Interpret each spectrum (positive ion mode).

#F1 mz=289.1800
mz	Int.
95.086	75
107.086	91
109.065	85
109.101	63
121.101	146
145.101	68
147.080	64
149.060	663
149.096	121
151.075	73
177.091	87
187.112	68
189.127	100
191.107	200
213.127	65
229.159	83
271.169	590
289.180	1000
The ion is C18H25O3+. tR 9.0 min.
Fragment ions: 95.086 C7H11+ | 107.086 C8H11+ | 109.065 C7H9O+ | 109.101 C8H13+ | 145.101 C11H13+ | 147.080 C10H11O+ | 149.060 C9H9O2+ | 149.096 C10H13O+ | 151.075 C9H11O2+ | 177.091 C11H13O2+ | 187.112 C13H15O+ | 189.127 C13H17O+ | 191.107 C12H15O2+ loss of C6H10O | 213.127 C15H17O+ loss of C3H8O2 | 229.159 C16H21O+ loss of C2H4O2 | 271.169 C18H23O2+ loss of H2O | 289.180 C18H25O3+ precursor

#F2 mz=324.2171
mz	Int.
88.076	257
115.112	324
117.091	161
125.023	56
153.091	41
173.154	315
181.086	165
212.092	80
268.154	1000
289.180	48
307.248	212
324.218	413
The ion is C18H30NO4+. tR 9.0 min.
Fragment ions: 115.112 C7H15O+ | 117.091 C6H13O2+ | 125.023 C6H5O3+ | 153.091 C9H13O2+ | 173.154 C10H21O2+ | 181.086 C10H13O3+ | 212.092 C10H14NO4+ | 268.154 C14H22NO4+ loss of C4H8 | 289.180 C18H25O3+ loss of H2O + NH3 | 324.218 C18H30NO4+ precursor

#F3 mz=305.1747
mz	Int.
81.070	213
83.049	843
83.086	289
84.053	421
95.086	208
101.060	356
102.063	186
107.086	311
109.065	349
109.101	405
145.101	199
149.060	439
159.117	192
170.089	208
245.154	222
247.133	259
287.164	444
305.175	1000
The ion is C18H25O4+. tR 9.0 min.
Fragment ions: 81.070 C6H9+ | 83.049 C5H7O+ | 83.086 C6H11+ | 95.086 C7H11+ | 101.060 C5H9O2+ | 107.086 C8H11+ | 109.065 C7H9O+ | 109.101 C8H13+ | 145.101 C11H13+ | 149.060 C9H9O2+ | 159.117 C12H15+ | 245.154 C16H21O2+ loss of C2H4O2 | 247.133 C15H19O3+ loss of C3H6O | 287.164 C18H23O3+ loss of H2O | 305.175 C18H25O4+ precursor

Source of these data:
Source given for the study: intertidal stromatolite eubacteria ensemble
Instrument: Q Exactive
Sample: material: pool water (dissolved organic matter); site: S3; method: C18 reverse phase, positive ESI, Q Exactive; setting: stromatolite barrage pool; extract: methanol (100%)
Dataset: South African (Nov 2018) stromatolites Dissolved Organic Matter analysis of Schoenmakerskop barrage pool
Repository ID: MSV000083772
